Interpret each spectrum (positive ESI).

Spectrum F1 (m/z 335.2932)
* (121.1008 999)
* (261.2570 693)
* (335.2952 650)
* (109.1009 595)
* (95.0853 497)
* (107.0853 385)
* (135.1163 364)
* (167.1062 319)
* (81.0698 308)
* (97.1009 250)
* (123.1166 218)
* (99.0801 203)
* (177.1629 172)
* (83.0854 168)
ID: The ion is C22H39O2+. (p = 1.00). Retention time: 398 s.
Peak formulas, by exact mass: 335.2952 = C22H39O2+ precursor; 261.2570 = C19H33+ (loss of C3H6O2); 177.1629 = C13H21+ (loss of C9H18O2); 167.1062 = C10H15O2+ (loss of C12H24); 135.1163 = C10H15+; 123.1166 = C9H15+; 121.1008 = C9H13+; 109.1009 = C8H13+; 107.0853 = C8H11+; 99.0801 = C6H11O+; 97.1009 = C7H13+; 95.0853 = C7H11+; 83.0854 = C6H11+; 81.0698 = C6H9+

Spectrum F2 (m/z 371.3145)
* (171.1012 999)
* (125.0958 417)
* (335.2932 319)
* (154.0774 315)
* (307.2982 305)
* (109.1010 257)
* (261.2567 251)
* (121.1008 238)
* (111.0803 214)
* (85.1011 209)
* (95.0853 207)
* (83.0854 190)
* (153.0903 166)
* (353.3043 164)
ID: Ion C22H43O4+, likely [M+H]+ of C22H42O4; structure open. (p = 0.90). Retention time: 399 s.
Peak formulas, by exact mass: 353.3043 = C22H41O3+ (loss of H2O); 335.2932 = C22H39O2+ (loss of 2 H2O); 307.2982 = C21H39O+ (loss of CH2O2 + H2O); 261.2567 = C19H33+ (loss of C3H10O4); 171.1012 = C9H15O3+; 153.0903 = C9H13O2+; 125.0958 = C8H13O+; 121.1008 = C9H13+; 111.0803 = C7H11O+; 109.1010 = C8H13+; 95.0853 = C7H11+; 85.1011 = C6H13+; 83.0854 = C6H11+

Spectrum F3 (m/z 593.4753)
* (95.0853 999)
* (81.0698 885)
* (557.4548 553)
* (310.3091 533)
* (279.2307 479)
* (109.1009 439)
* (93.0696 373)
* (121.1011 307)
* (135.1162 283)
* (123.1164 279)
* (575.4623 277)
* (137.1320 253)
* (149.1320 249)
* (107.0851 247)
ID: Best ion formula, uncertain: C36H65O6+. (p = 0.50). Retention time: 416 s.
Peak formulas, by exact mass: 557.4548 = C36H61O4+ (loss of 2 H2O); 279.2307 = C18H31O2+; 149.1320 = C11H17+; 137.1320 = C10H17+; 135.1162 = C10H15+; 123.1164 = C9H15+; 121.1011 = C9H13+; 109.1009 = C8H13+; 107.0851 = C8H11+; 95.0853 = C7H11+; 93.0696 = C7H9+; 81.0698 = C6H9+

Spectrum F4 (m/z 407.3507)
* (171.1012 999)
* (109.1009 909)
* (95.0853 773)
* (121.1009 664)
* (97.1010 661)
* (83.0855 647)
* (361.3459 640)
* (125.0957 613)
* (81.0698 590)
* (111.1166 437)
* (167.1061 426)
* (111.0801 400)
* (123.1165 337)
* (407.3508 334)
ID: The ion is C26H47O3+. (p = 0.98). Retention time: 432 s.
Peak formulas, by exact mass: 407.3508 = C26H47O3+ precursor; 361.3459 = C25H45O+ (loss of CH2O2); 171.1012 = C9H15O3+; 167.1061 = C10H15O2+; 125.0957 = C8H13O+; 123.1165 = C9H15+; 121.1009 = C9H13+; 111.1166 = C8H15+; 111.0801 = C7H11O+; 109.1009 = C8H13+; 97.1010 = C7H13+; 95.0853 = C7H11+; 83.0855 = C6H11+; 81.0698 = C6H9+

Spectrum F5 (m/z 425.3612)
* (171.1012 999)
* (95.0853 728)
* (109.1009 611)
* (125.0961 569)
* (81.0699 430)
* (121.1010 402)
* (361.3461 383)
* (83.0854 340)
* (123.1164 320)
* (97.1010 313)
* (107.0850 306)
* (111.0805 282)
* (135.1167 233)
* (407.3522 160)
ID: The ion is C26H49O4+. (p = 0.99). Retention time: 434 s.
Peak formulas, by exact mass: 407.3522 = C26H47O3+ (loss of H2O); 361.3461 = C25H45O+ (loss of CH2O2 + H2O); 171.1012 = C9H15O3+; 135.1167 = C10H15+; 125.0961 = C8H13O+; 123.1164 = C9H15+; 121.1010 = C9H13+; 111.0805 = C7H11O+; 109.1009 = C8H13+; 107.0850 = C8H11+; 97.1010 = C7H13+; 95.0853 = C7H11+; 83.0854 = C6H11+; 81.0699 = C6H9+

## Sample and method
Organism: Homo sapiens
Instrument: Q Exactive
Clinical group: no disease reported
Material: tooth powder
Extract: methanol-water (1:1)
Method: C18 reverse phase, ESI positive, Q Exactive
Dataset: phase2 1000 teeth
MassIVE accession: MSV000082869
